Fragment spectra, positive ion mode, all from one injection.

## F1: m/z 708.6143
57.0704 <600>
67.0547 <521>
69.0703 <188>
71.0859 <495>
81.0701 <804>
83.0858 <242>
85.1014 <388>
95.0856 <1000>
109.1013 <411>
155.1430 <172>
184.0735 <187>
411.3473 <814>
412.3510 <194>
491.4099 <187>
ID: triacylglycerol; TG 40:2; C43H78O6; [M+NH4]+. Only the total of carbons and double bonds is known. tR 5.5 min.
Assigned peaks: 491.4099 C31H55O4+ | 411.3473 C25H47O4+ | 155.1430 C10H19O+ | 109.1013 C8H13+ | 95.0856 C7H11+ | 85.1014 C6H13+ | 83.0858 C6H11+ | 81.0701 C6H9+ | 71.0859 C5H11+ | 69.0703 C5H9+ | 67.0547 C5H7+ | 57.0704 C4H9+

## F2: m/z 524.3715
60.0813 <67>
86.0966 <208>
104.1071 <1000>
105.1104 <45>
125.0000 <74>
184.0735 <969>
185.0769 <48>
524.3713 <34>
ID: Lipid: LPC 18:0 (C26H54NO7P, [M+H]+). tR 5.5 min.
Assigned peaks: 524.3713 C26H55NO7P+ (precursor) | 184.0735 C5H15NO4P+ | 125.0000 C2H6O4P+ | 104.1071 C5H14NO+ | 86.0966 C5H12N+ | 60.0813 C3H10N+

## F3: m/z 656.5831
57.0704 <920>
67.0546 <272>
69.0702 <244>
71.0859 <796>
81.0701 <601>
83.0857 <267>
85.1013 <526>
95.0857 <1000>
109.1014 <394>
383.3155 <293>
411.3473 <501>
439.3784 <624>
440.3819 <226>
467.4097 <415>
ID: [M+NH4]+ of TG 36:0, C39H74O6 (rule-based lipid annotation). Only the total of carbons and double bonds is known. tR 5.4 min.
Assigned peaks: 467.4097 C29H55O4+ | 439.3784 C27H51O4+ | 411.3473 C25H47O4+ | 383.3155 C23H43O4+ | 109.1014 C8H13+ | 95.0857 C7H11+ | 85.1013 C6H13+ | 83.0857 C6H11+ | 81.0701 C6H9+ | 71.0859 C5H11+ | 69.0702 C5H9+ | 67.0546 C5H7+ | 57.0704 C4H9+

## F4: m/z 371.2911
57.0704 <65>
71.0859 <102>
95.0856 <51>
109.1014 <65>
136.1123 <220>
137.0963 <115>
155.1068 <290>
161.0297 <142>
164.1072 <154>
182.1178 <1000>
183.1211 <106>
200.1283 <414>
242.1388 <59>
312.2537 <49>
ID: Ion C20H39N2O4+, likely [M+NH4]+ of C20H35NO4; structure open. Likely class: Fatty Acyls. tR 5.6 min.
Assigned peaks: 312.2537 C18H34NO3+ (loss of C2H5NO) | 242.1388 C12H20NO4+ | 200.1283 C10H18NO3+ | 182.1178 C10H16NO2+ | 164.1072 C10H14NO+ | 155.1068 C9H15O2+ | 137.0963 C9H13O+ | 136.1123 C9H14N+ | 109.1014 C8H13+ | 95.0856 C7H11+ | 71.0859 C5H11+ | 57.0704 C4H9+

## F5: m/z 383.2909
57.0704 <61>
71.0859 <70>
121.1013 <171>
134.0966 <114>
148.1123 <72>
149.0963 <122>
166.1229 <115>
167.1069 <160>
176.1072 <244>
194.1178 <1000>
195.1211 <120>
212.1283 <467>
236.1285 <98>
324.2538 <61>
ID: Ion C21H39N2O4+, likely [M+NH4]+ of C21H35NO4; structure open. tR 5.6 min.
Assigned peaks: 324.2538 C19H34NO3+ (loss of C2H5NO) | 212.1283 C11H18NO3+ | 194.1178 C11H16NO2+ | 176.1072 C11H14NO+ | 167.1069 C10H15O2+ | 166.1229 C10H16NO+ | 149.0963 C10H13O+ | 148.1123 C10H14N+ | 134.0966 C9H12N+ | 121.1013 C9H13+ | 71.0859 C5H11+ | 57.0704 C4H9+

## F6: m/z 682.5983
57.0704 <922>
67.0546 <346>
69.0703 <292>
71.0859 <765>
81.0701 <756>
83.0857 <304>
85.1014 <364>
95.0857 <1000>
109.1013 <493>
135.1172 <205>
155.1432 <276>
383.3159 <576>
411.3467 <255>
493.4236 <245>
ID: Level 3: TG 38:1 | C41H76O6 | [M+NH4]+. Only the total of carbons and double bonds is known. tR 5.4 min.
Assigned peaks: 411.3467 C25H47O4+ | 383.3159 C23H43O4+ | 155.1432 C10H19O+ | 135.1172 C10H15+ | 109.1013 C8H13+ | 95.0857 C7H11+ | 85.1014 C6H13+ | 83.0857 C6H11+ | 81.0701 C6H9+ | 71.0859 C5H11+ | 69.0703 C5H9+ | 67.0546 C5H7+ | 57.0704 C4H9+

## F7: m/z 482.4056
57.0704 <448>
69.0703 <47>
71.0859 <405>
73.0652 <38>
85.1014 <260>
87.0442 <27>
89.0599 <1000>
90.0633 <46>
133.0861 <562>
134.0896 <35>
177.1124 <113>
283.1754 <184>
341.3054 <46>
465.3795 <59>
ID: Ion C25H56NO7+, likely [M+NH4]+ of C25H52O7; structure open. Likely class: Organooxygen compounds. tR 5.6 min.
Candidates for C25H52O7 [M+NH4]+, with the chance of each: 0.30 CCCCCCCCCCCCCOCCOCCOCCOCCOCCOCCO | 0.11 CC(C)CCCCCCCCCCOCCOCCOCCOCCOCCOCCO | 0.59 none of these
Assigned peaks: 465.3795 C25H53O7+ (loss of NH3) | 283.1754 C12H27O7+ | 85.1014 C6H13+ | 71.0859 C5H11+ | 69.0703 C5H9+ | 57.0704 C4H9+

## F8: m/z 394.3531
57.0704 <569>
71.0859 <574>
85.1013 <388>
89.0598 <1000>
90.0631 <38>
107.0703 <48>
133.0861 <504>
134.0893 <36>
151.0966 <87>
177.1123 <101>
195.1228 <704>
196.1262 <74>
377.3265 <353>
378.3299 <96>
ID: Ion C21H48NO5+, likely [M+NH4]+ of C21H44O5; structure open. Likely class: Organooxygen compounds. tR 5.4 min.
Candidates for C21H44O5 [M+NH4]+, with the chance of each: 0.30 2-[2-[2-(2-tridecoxyethoxy)ethoxy]ethoxy]ethanol, CCCCCCCCCCCCCOCCOCCOCCOCCO | 0.05 2-[2-[2-[2-(11-methyldodecoxy)ethoxy]ethoxy]ethoxy]ethanol, CC(C)CCCCCCCCCCOCCOCCOCCOCCO | 0.65 none of these
Assigned peaks: 377.3265 C21H45O5+ (loss of NH3) | 195.1228 C8H19O5+ | 151.0966 C6H15O4+ | 107.0703 C4H11O3+ | 85.1013 C6H13+ | 71.0859 C5H11+ | 57.0704 C4H9+

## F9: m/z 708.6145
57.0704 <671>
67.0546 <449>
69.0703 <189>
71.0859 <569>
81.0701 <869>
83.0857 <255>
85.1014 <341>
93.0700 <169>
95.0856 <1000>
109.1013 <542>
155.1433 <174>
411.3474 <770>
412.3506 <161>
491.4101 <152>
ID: [M+NH4]+ of TG 40:2, C43H78O6 (rule-based lipid annotation). Only the total of carbons and double bonds is known. tR 5.7 min.
Assigned peaks: 491.4101 C31H55O4+ | 411.3474 C25H47O4+ | 155.1433 C10H19O+ | 109.1013 C8H13+ | 95.0856 C7H11+ | 93.0700 C7H9+ | 85.1014 C6H13+ | 83.0857 C6H11+ | 81.0701 C6H9+ | 71.0859 C5H11+ | 69.0703 C5H9+ | 67.0546 C5H7+ | 57.0704 C4H9+

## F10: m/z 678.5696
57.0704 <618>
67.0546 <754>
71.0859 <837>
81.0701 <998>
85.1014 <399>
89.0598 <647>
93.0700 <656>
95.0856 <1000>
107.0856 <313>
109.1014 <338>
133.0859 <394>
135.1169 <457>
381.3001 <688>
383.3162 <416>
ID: triacylglycerol; TG 38:3; C41H72O6; [M+NH4]+. Only the total of carbons and double bonds is known. tR 5.4 min.
Assigned peaks: 383.3162 C23H43O4+ | 381.3001 C23H41O4+ | 135.1169 C10H15+ | 109.1014 C8H13+ | 107.0856 C8H11+ | 95.0856 C7H11+ | 93.0700 C7H9+ | 85.1014 C6H13+ | 81.0701 C6H9+ | 71.0859 C5H11+ | 67.0546 C5H7+ | 57.0704 C4H9+

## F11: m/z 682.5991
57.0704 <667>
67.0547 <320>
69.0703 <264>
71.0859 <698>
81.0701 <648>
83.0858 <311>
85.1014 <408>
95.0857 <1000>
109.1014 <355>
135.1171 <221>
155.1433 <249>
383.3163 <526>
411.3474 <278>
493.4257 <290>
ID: Level 3: TG 38:1 | C41H76O6 | [M+NH4]+. Only the total of carbons and double bonds is known. tR 5.7 min.
Assigned peaks: 493.4257 C31H57O4+ | 411.3474 C25H47O4+ | 383.3163 C23H43O4+ | 155.1433 C10H19O+ | 135.1171 C10H15+ | 109.1014 C8H13+ | 95.0857 C7H11+ | 85.1014 C6H13+ | 83.0858 C6H11+ | 81.0701 C6H9+ | 71.0859 C5H11+ | 69.0703 C5H9+ | 67.0547 C5H7+ | 57.0704 C4H9+

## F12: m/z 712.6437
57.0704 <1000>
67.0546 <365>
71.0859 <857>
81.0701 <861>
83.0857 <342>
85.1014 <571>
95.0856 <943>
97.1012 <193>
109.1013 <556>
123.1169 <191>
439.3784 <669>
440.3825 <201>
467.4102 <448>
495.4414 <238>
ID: Level 3: TG 40:0 | C43H82O6 | [M+NH4]+. Only the total of carbons and double bonds is known. tR 5.4 min.
Assigned peaks: 495.4414 C31H59O4+ | 467.4102 C29H55O4+ | 439.3784 C27H51O4+ | 123.1169 C9H15+ | 109.1013 C8H13+ | 97.1012 C7H13+ | 95.0856 C7H11+ | 85.1014 C6H13+ | 83.0857 C6H11+ | 81.0701 C6H9+ | 71.0859 C5H11+ | 67.0546 C5H7+ | 57.0704 C4H9+

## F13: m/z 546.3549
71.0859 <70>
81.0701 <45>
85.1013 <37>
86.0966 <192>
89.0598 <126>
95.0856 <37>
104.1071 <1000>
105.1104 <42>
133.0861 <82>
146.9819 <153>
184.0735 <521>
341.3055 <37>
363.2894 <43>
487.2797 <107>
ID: C26H54NO7P, [M+Na]+: LPC 18:0 or an isomer (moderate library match). The spectrum gives chain length, not branching or attachment site. (lysophosphatidylcholine). tR 5.3 min.
Assigned peaks: 487.2797 C23H45NaO7P+ (loss of C3H9N) | 341.3055 C21H41O3+ | 146.9819 C2H5NaO4P+ | 104.1071 C5H14NO+ | 95.0856 C7H11+ | 86.0966 C5H12N+ | 85.1013 C6H13+ | 81.0701 C6H9+ | 71.0859 C5H11+

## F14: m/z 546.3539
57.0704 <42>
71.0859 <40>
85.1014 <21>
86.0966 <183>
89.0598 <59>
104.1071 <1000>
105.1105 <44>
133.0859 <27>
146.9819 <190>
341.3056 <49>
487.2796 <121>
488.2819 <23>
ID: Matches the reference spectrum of LPC 18:0: C26H54NO7P, ion [M+Na]+. (lysophosphatidylcholine). tR 5.4 min.
Assigned peaks: 487.2796 C23H45NaO7P+ (loss of C3H9N) | 341.3056 C21H41O3+ | 146.9819 C2H5NaO4P+ | 104.1071 C5H14NO+ | 86.0966 C5H12N+ | 85.1014 C6H13+ | 71.0859 C5H11+ | 57.0704 C4H9+

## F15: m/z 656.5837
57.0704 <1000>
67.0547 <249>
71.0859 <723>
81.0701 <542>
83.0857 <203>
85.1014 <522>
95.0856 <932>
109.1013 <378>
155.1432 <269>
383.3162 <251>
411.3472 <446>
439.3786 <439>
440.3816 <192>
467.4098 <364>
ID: [M+NH4]+ of TG 36:0, C39H74O6 (rule-based lipid annotation). Only the total of carbons and double bonds is known. tR 5.6 min.
Assigned peaks: 467.4098 C29H55O4+ | 439.3786 C27H51O4+ | 411.3472 C25H47O4+ | 383.3162 C23H43O4+ | 155.1432 C10H19O+ | 109.1013 C8H13+ | 95.0856 C7H11+ | 85.1014 C6H13+ | 83.0857 C6H11+ | 81.0701 C6H9+ | 71.0859 C5H11+ | 67.0547 C5H7+ | 57.0704 C4H9+

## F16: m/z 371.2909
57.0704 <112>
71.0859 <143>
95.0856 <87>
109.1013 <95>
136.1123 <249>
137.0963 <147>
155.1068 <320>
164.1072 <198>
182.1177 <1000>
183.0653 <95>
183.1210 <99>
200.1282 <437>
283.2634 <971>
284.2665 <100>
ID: Composition C20H39N2O4+; not identified further. Likely class: Fatty Acyls. tR 5.3 min.
Assigned peaks: 283.2634 C18H35O2+ (loss of C2H4N2O2) | 200.1282 C10H18NO3+ | 183.0653 C9H11O4+ | 182.1177 C10H16NO2+ | 164.1072 C10H14NO+ | 155.1068 C9H15O2+ | 137.0963 C9H13O+ | 136.1123 C9H14N+ | 109.1013 C8H13+ | 95.0856 C7H11+ | 71.0859 C5H11+ | 57.0704 C4H9+

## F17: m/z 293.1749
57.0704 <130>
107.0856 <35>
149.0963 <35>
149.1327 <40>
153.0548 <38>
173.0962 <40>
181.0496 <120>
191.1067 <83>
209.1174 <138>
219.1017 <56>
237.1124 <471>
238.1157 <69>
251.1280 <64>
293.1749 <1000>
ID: Composition C17H25O4+; not identified further. tR 5.4 min.
Assigned peaks: 293.1749 C17H25O4+ (precursor) | 251.1280 C14H19O4+ (loss of C3H6) | 237.1124 C13H17O4+ (loss of C4H8) | 219.1017 C13H15O3+ (loss of C4H10O) | 209.1174 C12H17O3+ (loss of C5H8O) | 191.1067 C12H15O2+ | 181.0496 C9H9O4+ | 173.0962 C12H13O+ | 153.0548 C8H9O3+ | 149.1327 C11H17+ | 149.0963 C10H13O+ | 107.0856 C8H11+ | 57.0704 C4H9+

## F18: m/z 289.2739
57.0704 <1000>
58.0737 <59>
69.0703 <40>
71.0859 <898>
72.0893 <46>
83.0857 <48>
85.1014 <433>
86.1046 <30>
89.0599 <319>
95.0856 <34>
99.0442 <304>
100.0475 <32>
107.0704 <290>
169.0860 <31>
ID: Ion C17H37O3+, likely [M+H]+ of C17H36O3; structure open. Likely class: Organooxygen compounds. tR 5.6 min.
Candidates for C17H36O3 [M+H]+, with the chance of each: 0.27 2-(2-tridecoxyethoxy)ethanol, CCCCCCCCCCCCCOCCOCCO | 0.73 none of these
Assigned peaks: 107.0704 C4H11O3+ | 85.1014 C6H13+ | 83.0857 C6H11+ | 71.0859 C5H11+ | 69.0703 C5H9+ | 57.0704 C4H9+

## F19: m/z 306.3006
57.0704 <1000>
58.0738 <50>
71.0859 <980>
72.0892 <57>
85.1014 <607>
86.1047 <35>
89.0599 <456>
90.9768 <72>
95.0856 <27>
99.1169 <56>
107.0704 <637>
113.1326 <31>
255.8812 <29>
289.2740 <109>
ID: Ion C17H40NO3+, likely [M+NH4]+ of C17H36O3; structure open. Likely class: Organooxygen compounds. tR 5.7 min.
Candidates for C17H36O3 [M+NH4]+, with the chance of each: 0.17 2-(2-tridecoxyethoxy)ethanol, CCCCCCCCCCCCCOCCOCCO | 0.83 none of these
Assigned peaks: 289.2740 C17H37O3+ (loss of NH3) | 107.0704 C4H11O3+ | 99.1169 C7H15+ | 85.1014 C6H13+ | 71.0859 C5H11+ | 57.0704 C4H9+

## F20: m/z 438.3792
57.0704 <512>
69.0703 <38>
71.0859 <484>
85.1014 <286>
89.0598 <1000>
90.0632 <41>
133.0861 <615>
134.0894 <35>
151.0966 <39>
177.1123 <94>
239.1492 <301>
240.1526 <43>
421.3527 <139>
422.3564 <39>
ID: Ion C23H52NO6+, likely [M+NH4]+ of C23H48O6; structure open. Likely class: Organooxygen compounds. tR 5.6 min.
Candidates for C23H48O6 [M+NH4]+, with the chance of each: 0.30 2-[2-[2-[2-(2-tridecoxyethoxy)ethoxy]ethoxy]ethoxy]ethanol, CCCCCCCCCCCCCOCCOCCOCCOCCOCCO | 0.70 none of these
Assigned peaks: 421.3527 C23H49O6+ (loss of NH3) | 239.1492 C10H23O6+ | 85.1014 C6H13+ | 71.0859 C5H11+ | 57.0704 C4H9+

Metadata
Sample origin: Mus musculus
Mass spectrometer: Q Exactive
Method: C18 positive mode DDA Q Exactive
Project: Maternal Infant Mouse Antibiotics
